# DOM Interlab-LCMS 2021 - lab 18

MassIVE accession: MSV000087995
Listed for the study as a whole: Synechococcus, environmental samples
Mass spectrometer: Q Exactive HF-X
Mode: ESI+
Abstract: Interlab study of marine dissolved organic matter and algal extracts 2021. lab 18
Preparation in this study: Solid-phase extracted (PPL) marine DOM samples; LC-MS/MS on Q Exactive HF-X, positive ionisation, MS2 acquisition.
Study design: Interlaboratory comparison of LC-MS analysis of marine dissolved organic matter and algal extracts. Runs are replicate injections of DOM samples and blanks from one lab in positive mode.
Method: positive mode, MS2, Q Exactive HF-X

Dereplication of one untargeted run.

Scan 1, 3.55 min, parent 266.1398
266.1382 100 C14H20NO4+ (precursor)
248.1280 68 C14H18NO3+
264.1595 40
264.1957 28
264.1231 25
145.0860 22 C7H13O3+
264.1422 22
113.0600 15 C6H9O2+
248.0914 14
247.1080 12
ID: Composition C14H20NO4+; not identified further. (p = 1.00)

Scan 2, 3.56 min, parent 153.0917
95.0496 100 C6H7O+
107.0495 7 C7H7O+
151.0754 6
96.0529 6
113.9640 6
81.0341 5 C5H5O+
153.0910 5 C9H13O2+ (precursor)
ID: Composition C9H13O2+; not identified further. (p = 1.00)

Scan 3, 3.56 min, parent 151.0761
95.0496 100 C6H7O+
151.0754 56 C9H11O2+ (precursor)
81.0341 37 C5H5O+
149.0235 13
105.0703 9 C8H9+
107.0495 9 C7H7O+
109.0651 8 C7H9O+
123.0807 5 C8H11O+
110.0604 4
133.0649 4 C9H9O+
ID: Composition C9H11O2+; not identified further. (p = 1.00)

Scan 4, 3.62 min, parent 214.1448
214.1439 100 C11H20NO3+ (precursor)
69.0706 14 C5H9+
129.0912 9 C7H13O2+
96.0813 9 C6H10N+
212.1648 6
169.0860 5 C9H13O3+
185.0962 5
196.1335 4 C11H18NO2+
169.1012 4
109.0652 4 C7H9O+
ID: Composition C11H20NO3+; not identified further. (p = 1.00)

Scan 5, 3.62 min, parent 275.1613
86.0970 100 C5H12N+
132.1021 54 C6H14NO2+
257.1289 36
275.1610 30 C12H23N2O5+ (precursor)
162.0762 26 C6H12NO4+
84.0450 25 C4H6NO+
144.0656 23 C6H10NO3+
229.0861 17
258.1333 16
231.1018 15
ID: Composition C12H23N2O5+; not identified further. Class: Carboxylic acids and derivatives. (p = 0.96)

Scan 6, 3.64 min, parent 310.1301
88.0398 100 C3H6NO2+
250.1437 64
252.1230 44 C13H18NO4+
308.1856 39
165.0911 33 C10H13O2+
192.1019 33 C11H14NO2+
191.1067 26 C12H15O2+
310.1291 24 C15H20NO6+ (precursor)
149.0962 21 C10H13O+
208.1332 18 C12H18NO2+
ID: Ion C15H20NO6+, likely [M+H]+ of C15H19NO6; structure open. (p = 0.95)

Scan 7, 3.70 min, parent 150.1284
91.0547 100 C7H7+
119.0858 63 C9H11+
150.1278 28 C10H16N+ (precursor)
92.0581 10
120.0891 7
ID: Composition C10H16N+; not identified further. Class: Benzene and substituted derivatives. (p = 1.00)

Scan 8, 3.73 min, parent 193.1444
59.0499 100 C3H7O+
57.0342 10 C3H5O+
105.0703 8 C8H9+
147.0805 7
117.0913 6 C6H13O2+
176.0708 6
177.1274 6
191.1069 5
119.0857 5
191.1179 5
ID: Ion C9H21O4+, likely [M+H]+ of C9H20O4; structure open. Class: Organooxygen compounds. (p = 0.99)

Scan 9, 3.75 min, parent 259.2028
259.2016 100 C13H27N2O3+ (precursor)
242.1750 61 C13H24NO3+
142.0323 44
114.0917 37 C6H12NO+
146.1177 30 C7H16NO2+
170.0271 13
129.0912 10 C7H13O2+
69.0706 9 C5H9+
243.1786 8
227.1754 5 C12H23N2O2+
ID: Ion C13H27N2O3+, likely [M+H]+ of C13H26N2O3; structure open. (p = 0.95).
Possible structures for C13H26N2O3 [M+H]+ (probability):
- methyl 6-(6-aminohexanoylamino)hexanoate, COC(=O)CCCCCNC(=O)CCCCCN (in silico) 0.12
- other 0.88

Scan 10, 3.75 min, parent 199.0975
135.0805 100 C9H11O+
199.0964 92 C10H15O4+ (precursor)
163.0753 91 C10H11O2+
93.0704 46 C7H9+
153.0910 37 C9H13O2+
181.0860 32 C10H13O3+
117.0701 20 C9H9+
91.0547 14 C7H7+
121.0650 14 C8H9O+
107.0859 10 C8H11+
ID: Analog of Alyxialactone (CC1C(O)CC2C(CO)C(=O)OCC12); mass difference -2.0157, -H2. So [M+H]+ of C10H14O4. The scaffold is a hypothesis.

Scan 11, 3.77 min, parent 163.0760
163.0754 100 C10H11O2+ (precursor)
107.0496 26 C7H7O+
135.0806 24 C9H11O+
117.0702 16 C9H9+
145.0649 14 C10H9O+
161.0962 11
91.0548 8 C7H7+
121.0651 7 C8H9O+
105.0703 6 C8H9+
161.0597 5
ID: Composition C10H11O2+; not identified further. (p = 1.00)

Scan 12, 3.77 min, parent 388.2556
89.0603 100 C4H9O2+ from *CCOCCO
133.0860 76 C6H13O3+ from *CCOCCOCCO
371.2276 48 C16H35O9+
177.1123 22 C8H17O4+ from *CCOCCOCCOCCO
372.2317 8
134.0895 4
327.2007 4 C14H31O8+ from *OCCOCCOCCOCCOCCOCCOCCO
ID: Best structure, with high confidence: Octaethylene glycol, OCCOCCOCCOCCOCCOCCOCCOCCO (C16H34O9, [M+NH4]+). Class: Organooxygen compounds. (p = 0.91).
Possible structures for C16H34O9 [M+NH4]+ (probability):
- Octaethylene glycol, OCCOCCOCCOCCOCCOCCOCCOCCO 0.91
- other 0.09

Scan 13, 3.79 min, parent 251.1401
120.0811 100 C8H10N+
251.1387 81 C13H19N2O3+ (precursor)
91.0548 27 C7H7+
219.1129 19 C12H15N2O2+
158.1177 15 C8H16NO2+
220.0970 10 C12H14NO3+
233.1286 9 C13H17N2O2+
234.1124 8 C13H16NO3+
121.0844 8
249.1583 7
ID: Composition C13H19N2O3+; not identified further. Class: Carboxylic acids and derivatives. (p = 1.00)

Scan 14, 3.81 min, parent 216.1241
199.0966 100 C10H15O4+
163.0754 25 C10H11O2+
135.0805 22 C9H11O+
181.0860 20 C10H13O3+
153.0910 14 C9H13O2+
200.0999 11
93.0704 11 C7H9+
171.1166 5
117.0702 5 C9H9+
173.0961 4
ID: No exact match. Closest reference: Isolactarorufin, CC1(C)CC2C(C1)C(C)(O)C13CC1(COC3=O)C2O ([M+NH4]+ 284.1856), shifted by -68.0626 (-C5H8). Ion C10H18NO4+, neutral C10H14O4. The formula is firmer than the structure.

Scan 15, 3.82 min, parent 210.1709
59.0499 100 C3H7O+
117.0913 28 C6H13O2+
151.0755 26
193.1436 18 C9H21O4+
193.0862 16
96.0813 15
169.0860 14
165.0911 13
113.1077 10
57.0342 8 C3H5O+
ID: Ion C9H24NO4+, likely [M+NH4]+ of C9H20O4; structure open. (p = 0.95)

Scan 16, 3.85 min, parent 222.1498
222.1490 100 C13H20NO2+ (precursor)
150.0915 24 C9H12NO+
220.1701 16
220.1336 13
204.1385 10 C13H18NO+
204.1020 9
108.0812 8 C7H10N+
205.0501 7
149.0236 7
161.0963 7 C11H13O+
ID: Composition C13H20NO2+; not identified further. (p = 1.00)

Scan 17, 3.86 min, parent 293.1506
293.1495 100 C15H21N2O4+ (precursor)
276.1227 15 C15H18NO4+
248.1279 15 C14H18NO3+
275.1400 12 C15H19N2O3+
232.0965 10 C13H14NO3+
291.1347 10
126.0916 9 C7H12NO+
276.0865 8
291.1710 7
99.0445 6 C5H7O2+
ID: Ion C15H21N2O4+, likely [M+H]+ of C15H20N2O4; structure open. (p = 0.78)

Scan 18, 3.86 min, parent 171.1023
97.0653 100 C6H9O+
93.0704 89 C7H9+
139.0754 54 C8H11O2+
111.0808 52 C7H11O+
128.9510 22
111.0444 18 C6H7O2+
109.0652 17 C7H9O+
79.0549 17 C6H7+
169.1013 16
143.0856 15
ID: Composition C9H15O3+; not identified further. (p = 0.99)

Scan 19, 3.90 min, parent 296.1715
103.0394 100 C4H7O3+
279.1444 64 C12H23O7+
89.0603 57 C4H9O2+
294.2064 36
131.0704 35 C6H11O3+
136.0758 32
87.0446 31 C4H7O2+
294.1700 26
278.1023 23
251.1505 23 C11H23O6+
ID: Composition C12H26NO7+; not identified further. (p = 0.91)

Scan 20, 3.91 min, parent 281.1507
281.1496 100 C14H21N2O4+ (precursor)
207.0765 23 C10H11N2O3+
149.0235 13 C8H5O3+
124.0759 12 C7H10NO+
279.1347 12
262.1434 11
279.1697 11
264.1229 9 C14H18NO4+
208.1335 9 C12H18NO2+
253.1548 9 C13H21N2O3+
ID: Composition C14H21N2O4+; not identified further. (p = 0.95)

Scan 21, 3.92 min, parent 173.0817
123.0443 100 C7H7O2+
127.0756 74 C7H11O2+
85.0654 64 C5H9O+
113.0600 52 C6H9O2+
95.0497 31 C6H7O+
153.0911 22
141.0547 17 C7H9O3+
67.0549 16 C5H7+
155.0703 15 C8H11O3+
71.0498 14 C4H7O+
ID: Composition C8H13O4+; not identified further. (p = 1.00)

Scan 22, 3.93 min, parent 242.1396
182.1177 100 C10H16NO2+
242.1386 98 C12H20NO4+ (precursor)
122.0967 82 C8H12N+
130.0864 62 C6H12NO2+
86.0970 13 C5H12N+
95.0860 10 C7H11+
183.1212 10
88.0399 8 C3H6NO2+
123.1000 7
168.1020 7 C9H14NO2+
ID: Composition C12H20NO4+; not identified further. Class: Carboxylic acids and derivatives. (p = 1.00)

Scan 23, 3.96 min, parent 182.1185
182.1177 100 C10H16NO2+ (precursor)
122.0967 64 C8H12N+
135.0806 51 C9H11O+
113.9640 49
123.0807 44 C8H11O+
180.1748 35
153.0911 30 C9H13O2+
93.0704 28 C7H9+
165.0911 27 C10H13O2+
85.0290 25 C4H5O2+
ID: Composition C10H16NO2+; not identified further. (p = 1.00) May be an in-source fragment of 22.

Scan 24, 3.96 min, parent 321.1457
321.1460 100 C16H21N2O5+ (precursor)
182.0814 29 C9H12NO3+
319.1662 28
304.1176 13 C16H18NO5+
140.0707 11 C7H10NO2+
108.0448 10 C6H6NO+
303.1335 10 C16H19N2O4+
319.2095 9
187.1120 9 C13H15O+
150.0552 9 C8H8NO2+
ID: Composition C16H21N2O5+; not identified further. (p = 0.98)

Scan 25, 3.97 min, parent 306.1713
306.1700 100 C17H24NO4+ (precursor)
274.1437 15 C16H20NO3+
288.1595 13 C17H22NO3+
256.1332 8 C16H18NO2+
304.1910 6
96.0813 6 C6H10N+
228.1385 5 C15H18NO+
247.1442 5
260.1645 3 C16H22NO2+
205.0867 3 C12H13O3+
ID: Composition C17H24NO4+; not identified further. (p = 0.99).
Possible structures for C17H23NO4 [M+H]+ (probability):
- COC1CC=C2CCN3CCCC4(O)COC(=O)C=C4C23C1 0.13
- COC1CC=C2CCN3CCCC4(CO)OC(=O)C=C4C23C1 0.05
- other 0.82

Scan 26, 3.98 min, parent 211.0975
165.0911 100 C10H13O2+
193.0862 86 C11H13O3+
211.0966 58 C11H15O4+ (precursor)
151.0755 40 C9H11O2+
147.0805 31 C10H11O+
99.0445 29 C5H7O2+
192.0656 26
111.0444 25 C6H7O2+
182.0814 25
91.0548 25 C7H7+
ID: Composition C11H15O4+; not identified further. (p = 1.00)

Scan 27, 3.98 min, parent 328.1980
117.0549 100 C5H9O3+
311.1698 31 C13H27O8+
89.0603 30 C4H9O2+
133.0861 20 C6H13O3+
59.0499 13 C3H7O+
161.0809 8 C7H13O4+
177.1121 6 C8H17O4+
326.1953 6
326.1589 6
118.0584 6
ID: Ion C13H30NO8+, likely [M+NH4]+ of C13H26O8; structure open. (p = 0.95).
Possible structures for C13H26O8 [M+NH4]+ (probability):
- O=COCCOCCOCCOCCOCCOCCO 0.45
- COC(=O)COCCOCCOCCOCCOCCO 0.11
- other 0.44

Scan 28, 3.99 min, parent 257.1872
100.1126 100 C6H14N+
130.0865 19 C6H12NO2+
257.1855 17 C13H25N2O3+ (precursor)
164.1072 6 C10H14NO+
101.1159 5
213.0913 5
196.0969 5
185.0963 4
ID: Ion C13H25N2O3+, likely [M+H]+ of C13H24N2O3; structure open. Class: Carboxylic acids and derivatives. (p = 0.95)

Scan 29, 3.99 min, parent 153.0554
125.0599 100 C7H9O2+
153.0547 37 C8H9O3+ (precursor)
97.0653 22 C6H9O+
124.0760 16
113.9640 16
95.0497 10 C6H7O+
107.0859 10
111.0444 9 C6H7O2+
93.0704 9
135.0805 8
ID: Composition C8H9O3+; not identified further. (p = 1.00)

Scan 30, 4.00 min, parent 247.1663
146.1177 100 C7H16NO2+
74.0607 40 C3H8NO+
86.0970 40 C5H12N+
228.1020 36
187.1442 25 C9H19N2O2+
247.1652 25 C11H23N2O4+ (precursor)
211.0967 18
201.0912 15
230.1180 14
229.1078 13
ID: Ion C11H23N2O4+, likely [M+H]+ of C11H22N2O4; structure open. Class: Carboxylic acids and derivatives. (p = 0.98)
